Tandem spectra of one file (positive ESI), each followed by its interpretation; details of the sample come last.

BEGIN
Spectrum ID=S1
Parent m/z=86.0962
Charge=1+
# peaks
43.0543 ... 241 [C3H7+]
44.0495 ... 447 [C2H6N+]
47.9299 ... 274
86.0966 ... 1000 [C5H12N+ precursor]
END
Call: Ion formula C5H12N+; adduct and structure open. Possibly formed in the source. Confidence 1.00. It comes off at 690 s. Energy setting: 50.

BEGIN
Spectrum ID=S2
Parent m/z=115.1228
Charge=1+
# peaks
44.0494 ... 78 [C2H6N+]
55.0541 ... 306 [C4H7+]
70.0652 ... 135 [C4H8N+]
72.0807 ... 1000 [C4H10N+]
87.0914 ... 79 [C4H11N2+]
115.1236 ... 56 [C6H15N2+ precursor]
END
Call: Ion C6H15N2+, likely [M+H]+ of C6H14N2; structure open. Confidence 0.74. It comes off at 693 s. Energy setting: 50.
Possible structures for C6H14N2 [M+H]+ (probability): 2,4,5-trimethylimidazolidine, CC1NC(C)C(C)N1, p=0.05; 2-methyl-1,3-diazepane, CC1NCCCCN1, p=0.04; N'-ethenylbutane-1,4-diamine, C=CNCCCCN, p=0.04; 2-(aziridin-1-yl)-2-methylpropan-1-amine, CC(C)(CN)N1CC1, p=0.03; other, p=0.84

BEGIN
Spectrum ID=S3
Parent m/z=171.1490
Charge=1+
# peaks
46.0652 ... 877 [C2H8N+]
55.0543 ... 262 [C4H7+]
72.0444 ... 1000 [C3H6NO+]
83.0858 ... 309 [C6H11+]
89.0710 ... 417 [C3H9N2O+]
137.1397 ... 208
171.1502 ... 478 [C9H19N2O+ precursor]
END
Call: [M+H]+ of C9H18N2O: 3-Cyclohexyl-1,1-dimethylurea, CN(C)C(=O)NC1CCCCC1. Confidence 0.92. It comes off at 692 s. Energy setting: 50.
Possible structures for C9H18N2O [M+H]+ (probability): 3-Cyclohexyl-1,1-dimethylurea, CN(C)C(=O)NC1CCCCC1, p=0.92; other, p=0.08

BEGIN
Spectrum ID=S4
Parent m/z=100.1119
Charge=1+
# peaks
55.0543 ... 333 [C4H7+]
62.9025 ... 110
82.0648 ... 99
83.0856 ... 130 [C6H11+]
100.1123 ... 1000 [C6H14N+ precursor]
END
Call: Ion formula C6H14N+; adduct and structure open. Confidence 1.00. It comes off at 689 s. Energy setting: 50.

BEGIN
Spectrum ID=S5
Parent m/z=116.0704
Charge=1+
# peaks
48.9340 ... 51
69.0303 ... 54
70.0651 ... 1000 [C4H8N+ pyrrolinium (proline/pyrrolidine immonium)]
72.0809 ... 139 [C4H10N+]
80.9353 ... 47
98.0966 ... 114
100.9776 ... 55
116.0707 ... 279 [C5H10NO2+ precursor]
END
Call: [M+H]+ of C5H9NO2: Proline, O=C(O)C1CCCN1. Class: Carboxylic acids and derivatives. Confidence 0.94. It comes off at 688 s. Energy setting: 50.
Possible structures for C5H9NO2 [M+H]+ (probability): Proline, O=C(O)C1CCCN1, p=0.94; other, p=0.06

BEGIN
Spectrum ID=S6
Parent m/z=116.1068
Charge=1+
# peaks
70.0651 ... 1000 [C4H8N+]
72.0809 ... 227 [C4H10N+]
73.0841 ... 75
98.0964 ... 103 [C6H12N+]
114.0038 ... 61
116.1068 ... 68 [C6H14NO+ precursor]
END
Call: Ion formula C6H14NO+; adduct and structure open. Confidence 1.00. It comes off at 696 s. Energy setting: 50.

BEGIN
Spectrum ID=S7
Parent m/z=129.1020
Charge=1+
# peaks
83.0608 ... 248 [C4H7N2+]
84.0810 ... 195 [C5H10N+]
112.0997 ... 539
112.1127 ... 230
129.1021 ... 1000 [C6H13N2O+ precursor]
END
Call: Ion formula C6H13N2O+; adduct and structure open. Confidence 1.00. It comes off at 687 s. Energy setting: 50.
Possible structures for C6H12N2O [M+H]+ (probability): 1-oxido-4-aza-1-azoniabicyclo[2.2.2]octane, [O-][N+]12CCN(CC1)CC2, p=0.22; 6-hydroxy-1,6-diazabicyclo[3.2.1]octane, ON1CN2CCCC1C2, p=0.04; other, p=0.74

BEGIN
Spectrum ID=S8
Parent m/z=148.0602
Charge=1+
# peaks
84.0443 ... 1000 [C4H6NO+]
102.0548 ... 268 [C4H8NO2+]
112.0192 ... 128
130.0493 ... 137 [C5H8NO3+]
END
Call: [M+H]+ of C5H9NO4: glutamic acid, NC(CCC(=O)O)C(=O)O. Class: Carboxylic acids and derivatives. Confidence 0.92. It comes off at 687 s. Energy setting: 50.
Possible structures for C5H9NO4 [M+H]+ (probability): glutamic acid, NC(CCC(=O)O)C(=O)O, p=0.92; other, p=0.08

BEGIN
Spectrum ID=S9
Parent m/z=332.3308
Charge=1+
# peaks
58.0650 ... 454 [C3H8N+]
91.0541 ... 1000 [C7H7+]
240.2682 ... 275 [C16H34N+]
332.3309 ... 716 [C23H42N+ precursor]
END
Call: Benzyl-dimethyl-tetradecylammonium, CCCCCCCCCCCCCC[N+](C)(C)Cc1ccccc1 or a close isomer (C23H42N, [M]+). Class: Benzene and substituted derivatives. Confidence 0.97. It comes off at 695 s. Energy setting: 50.
Possible structures for C23H42N [M]+ (probability): Benzyl-dimethyl-tetradecylammonium, CCCCCCCCCCCCCC[N+](C)(C)Cc1ccccc1, p=0.97; other, p=0.03

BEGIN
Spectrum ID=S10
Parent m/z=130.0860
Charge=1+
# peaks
41.0387 ... 370 [C3H5+]
57.0698 ... 1000 [C4H9+]
64.9941 ... 122
74.0962 ... 555 [C4H12N+]
84.0444 ... 176 [C4H6NO+]
84.0807 ... 744 [C5H10N+]
120.9200 ... 134
END
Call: Ion C6H12NO2+, likely [M+H]+ of C6H11NO2; structure open. Confidence 0.96. It comes off at 688 s. Energy setting: 50.
Possible structures for C6H11NO2 [M+H]+ (probability): Pipecolic acid, O=C(O)C1CCCCN1, p=0.21; 2-imino-4-methylpentanoic acid, CC(C)CC(=N)C(=O)O, p=0.03; other, p=0.76

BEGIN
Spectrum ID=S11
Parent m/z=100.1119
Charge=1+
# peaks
55.0542 ... 262 [C4H7+]
83.0862 ... 116 [C6H11+]
100.1121 ... 1000 [C6H14N+ precursor]
END
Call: Ion formula C6H14N+; adduct and structure open. Confidence 1.00. It comes off at 694 s. Energy setting: 50.

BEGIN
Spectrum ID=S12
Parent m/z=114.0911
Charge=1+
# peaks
43.0331 ... 54
44.0494 ... 1000 [C2H6N+]
58.0650 ... 59 [C3H8N+]
72.0808 ... 166 [C4H10N+]
77.9313 ... 60
86.0600 ... 65 [C4H8NO+]
86.0709 ... 67
114.0917 ... 216 [C6H12NO+ precursor]
END
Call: Ion formula C6H12NO+; adduct and structure open. Confidence 0.97. It comes off at 691 s. Energy setting: 50.

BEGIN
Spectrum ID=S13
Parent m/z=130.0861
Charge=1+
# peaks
41.0387 ... 192 [C3H5+]
57.0699 ... 1000 [C4H9+]
74.0962 ... 456 [C4H12N+]
84.0447 ... 190 [C4H6NO+]
84.0808 ... 615 [C5H10N+]
130.0867 ... 254 [C6H12NO2+ precursor]
END
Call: Ion C6H12NO2+, likely [M+H]+ of C6H11NO2; structure open. Confidence 0.92. It comes off at 695 s. Energy setting: 50.
Possible structures for C6H11NO2 [M+H]+ (probability): Pipecolic acid, O=C(O)C1CCCCN1, p=0.20; cycloleucine, NC1(C(=O)O)CCCC1, p=0.04; 2-imino-3-methylpentanoic acid, CCC(C)C(=N)C(=O)O, p=0.04; N-(2-methylpropyl)-2-oxoacetamide, CC(C)CNC(=O)C=O, p=0.03; other, p=0.69

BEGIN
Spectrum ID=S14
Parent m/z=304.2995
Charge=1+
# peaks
58.0651 ... 277 [C3H8N+]
91.0542 ... 1000 [C7H7+]
212.2375 ... 225 [C14H30N+]
304.2992 ... 509 [C21H38N+ precursor]
END
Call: Benzododecinium, CCCCCCCCCCCC[N+](C)(C)Cc1ccccc1 or a close isomer (C21H38N, [M]+). Class: Benzene and substituted derivatives. Confidence 0.97. It comes off at 696 s. Energy setting: 50.
Possible structures for C21H38N [M]+ (probability): Benzododecinium, CCCCCCCCCCCC[N+](C)(C)Cc1ccccc1, p=0.97; other, p=0.03

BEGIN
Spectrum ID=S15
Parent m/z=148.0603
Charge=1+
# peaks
56.0496 ... 182 [C3H6N+]
67.9108 ... 156
84.0444 ... 1000 [C4H6NO+]
102.0551 ... 223 [C4H8NO2+]
104.0216 ... 179
130.0496 ... 157 [C5H8NO3+]
END
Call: [M+H]+ of C5H9NO4: glutamic acid, NC(CCC(=O)O)C(=O)O. Class: Carboxylic acids and derivatives. Confidence 0.91. It comes off at 692 s. Energy setting: 50.
Possible structures for C5H9NO4 [M+H]+ (probability): glutamic acid, NC(CCC(=O)O)C(=O)O, p=0.91; other, p=0.09

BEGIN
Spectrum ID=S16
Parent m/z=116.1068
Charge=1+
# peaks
49.0787 ... 51
70.0651 ... 1000 [C4H8N+]
72.0809 ... 145 [C4H10N+]
84.9617 ... 43
98.0965 ... 75 [C6H12N+]
116.1075 ... 72 [C6H14NO+ precursor]
END
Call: Ion formula C6H14NO+; adduct and structure open. Confidence 1.00. It comes off at 691 s. Energy setting: 50.

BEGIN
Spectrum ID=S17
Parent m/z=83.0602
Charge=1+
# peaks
42.0338 ... 1000 [C2H4N+]
83.0605 ... 214 [C4H7N2+ precursor]
END
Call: Ion formula C4H7N2+; adduct and structure open. Confidence 0.99. It comes off at 695 s. Energy setting: 50.

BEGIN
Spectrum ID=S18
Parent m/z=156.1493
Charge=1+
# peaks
60.0563 ... 208
72.0808 ... 790 [C4H10N+]
85.0759 ... 1000 [C4H9N2+]
95.0035 ... 237
113.1074 ... 487 [C6H13N2+]
156.1494 ... 282 [C8H18N3+ precursor]
END
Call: Ion formula C8H18N3+; adduct and structure open. Confidence 0.97. It comes off at 695 s. Energy setting: 50.

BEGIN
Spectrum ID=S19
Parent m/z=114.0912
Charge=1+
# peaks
44.0494 ... 1000 [C2H6N+]
70.0649 ... 92 [C4H8N+]
72.0808 ... 206 [C4H10N+]
84.9634 ... 61
86.0712 ... 69
111.8729 ... 68
114.0914 ... 207 [C6H12NO+ precursor]
END
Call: Ion formula C6H12NO+; adduct and structure open. Confidence 0.97. It comes off at 697 s. Energy setting: 50.

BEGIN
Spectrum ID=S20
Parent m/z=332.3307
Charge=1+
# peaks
58.0651 ... 373 [C3H8N+]
91.0542 ... 1000 [C7H7+]
240.2688 ... 223 [C16H34N+]
332.3310 ... 615 [C23H42N+ precursor]
END
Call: Ion formula C23H42N+; adduct and structure open. Class: Benzene and substituted derivatives. Confidence 1.00. It comes off at 690 s. Energy setting: 50.

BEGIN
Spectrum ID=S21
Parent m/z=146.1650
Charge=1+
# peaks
58.0652 ... 110 [C3H8N+]
72.0807 ... 1000 [C4H10N+]
75.0919 ... 54 [C3H11N2+]
84.0809 ... 107
112.1120 ... 256
129.1386 ... 85 [C7H17N2+]
146.1651 ... 140 [C7H20N3+ precursor]
END
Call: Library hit: spermidine; C7H19N3; [M+H]+; NCCCCNCCCN. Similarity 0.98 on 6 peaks. It comes off at 688 s. Energy setting: 50.

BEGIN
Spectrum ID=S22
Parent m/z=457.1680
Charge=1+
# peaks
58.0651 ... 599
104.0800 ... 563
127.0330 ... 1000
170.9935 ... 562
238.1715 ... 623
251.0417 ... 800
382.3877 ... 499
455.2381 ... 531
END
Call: No annotation. It comes off at 691 s. Energy setting: 50.

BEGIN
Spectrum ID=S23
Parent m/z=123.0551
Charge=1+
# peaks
76.0940 ... 123
80.0495 ... 223 [C5H6N+]
96.0443 ... 60 [C5H6NO+]
111.1403 ... 31
123.0552 ... 1000 [C6H7N2O+ precursor]
END
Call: Ion C6H7N2O+, likely [M+H]+ of C6H6N2O; structure open. Confidence 0.98. It comes off at 689 s. Energy setting: 50.
Possible structures for C6H6N2O [M+H]+ (probability): Nicotinamide, NC(=O)c1cccnc1, p=0.30; Isonicotinamide, NC(=O)c1ccncc1, p=0.30; other, p=0.40

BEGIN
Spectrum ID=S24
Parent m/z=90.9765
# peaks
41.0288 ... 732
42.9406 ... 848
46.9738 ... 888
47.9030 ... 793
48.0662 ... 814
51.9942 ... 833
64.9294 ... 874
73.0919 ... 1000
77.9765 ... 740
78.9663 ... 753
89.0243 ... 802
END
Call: No confident match or formula. It comes off at 695 s. Energy setting: 50.

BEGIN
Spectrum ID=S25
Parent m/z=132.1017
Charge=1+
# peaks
44.0495 ... 100 [C2H6N+]
69.0699 ... 93 [C5H9+]
86.0964 ... 1000 [C5H12N+]
END
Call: Level 3: C6H13NO2 | [M+H]+ | Leucine or isomer | CC(C)CC(N)C(=O)O The isomer Norleucine (CCCCC(N)C(=O)O) fits about as well. Belongs to Organic acids and derivatives > Carboxylic acids and derivatives. It comes off at 696 s. Energy setting: 50.

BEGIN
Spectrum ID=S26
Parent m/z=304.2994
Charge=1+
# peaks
58.0650 ... 370 [C3H8N+]
91.0541 ... 1000 [C7H7+]
212.2378 ... 321 [C14H30N+]
304.2999 ... 667 [C21H38N+ precursor]
END
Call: Benzododecinium, CCCCCCCCCCCC[N+](C)(C)Cc1ccccc1 or a close isomer (C21H38N, [M]+). Class: Benzene and substituted derivatives. Confidence 0.97. It comes off at 691 s. Energy setting: 50.
Possible structures for C21H38N [M]+ (probability): Benzododecinium, CCCCCCCCCCCC[N+](C)(C)Cc1ccccc1, p=0.97; other, p=0.03

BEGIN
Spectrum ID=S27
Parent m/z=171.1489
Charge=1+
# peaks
46.0651 ... 1000 [C2H8N+]
54.0362 ... 240
55.0542 ... 436 [C4H7+]
72.0445 ... 813 [C3H6NO+]
83.0855 ... 241 [C6H11+]
89.0708 ... 544 [C3H9N2O+]
166.9647 ... 251
171.1495 ... 715 [C9H19N2O+ precursor]
END
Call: [M+H]+ of C9H18N2O: 3-Cyclohexyl-1,1-dimethylurea, CN(C)C(=O)NC1CCCCC1. Class: Organic carbonic acids and derivatives. Confidence 0.91. It comes off at 687 s. Energy setting: 50.
Possible structures for C9H18N2O [M+H]+ (probability): 3-Cyclohexyl-1,1-dimethylurea, CN(C)C(=O)NC1CCCCC1, p=0.91; other, p=0.09

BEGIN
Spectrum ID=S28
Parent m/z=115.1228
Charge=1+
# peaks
42.9631 ... 46
44.0495 ... 73 [C2H6N+]
55.0541 ... 247 [C4H7+]
70.0653 ... 198 [C4H8N+]
72.0807 ... 1000 [C4H10N+]
87.0918 ... 76 [C4H11N2+]
115.1225 ... 87 [C6H15N2+ precursor]
END
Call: Ion C6H15N2+, likely [M+H]+ of C6H14N2; structure open. Confidence 0.74. It comes off at 688 s. Energy setting: 50.
Possible structures for C6H14N2 [M+H]+ (probability): 2,4,5-trimethylimidazolidine, CC1NC(C)C(C)N1, p=0.05; 2-methyl-1,3-diazepane, CC1NCCCCN1, p=0.04; N'-ethenylbutane-1,4-diamine, C=CNCCCCN, p=0.04; 2-(aziridin-1-yl)-2-methylpropan-1-amine, CC(C)(CN)N1CC1, p=0.03; other, p=0.84

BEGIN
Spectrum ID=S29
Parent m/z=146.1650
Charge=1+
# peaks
58.0652 ... 115 [C3H8N+]
72.0808 ... 1000 [C4H10N+]
75.0919 ... 73 [C3H11N2+]
84.0807 ... 64
112.1120 ... 196
129.1393 ... 85 [C7H17N2+]
146.1654 ... 119 [C7H20N3+ precursor]
END
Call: [M+H]+ of spermidine (C7H19N3); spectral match. NCCCCNCCCN. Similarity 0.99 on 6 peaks. It comes off at 693 s. Energy setting: 50.

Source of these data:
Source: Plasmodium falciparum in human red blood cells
Instrument: Thermo Orbitrap Exploris 240
Strain: PfD7-GFP
Health: infected
Dose: 41 µM
Material: red blood cells
Time: 8 h
Run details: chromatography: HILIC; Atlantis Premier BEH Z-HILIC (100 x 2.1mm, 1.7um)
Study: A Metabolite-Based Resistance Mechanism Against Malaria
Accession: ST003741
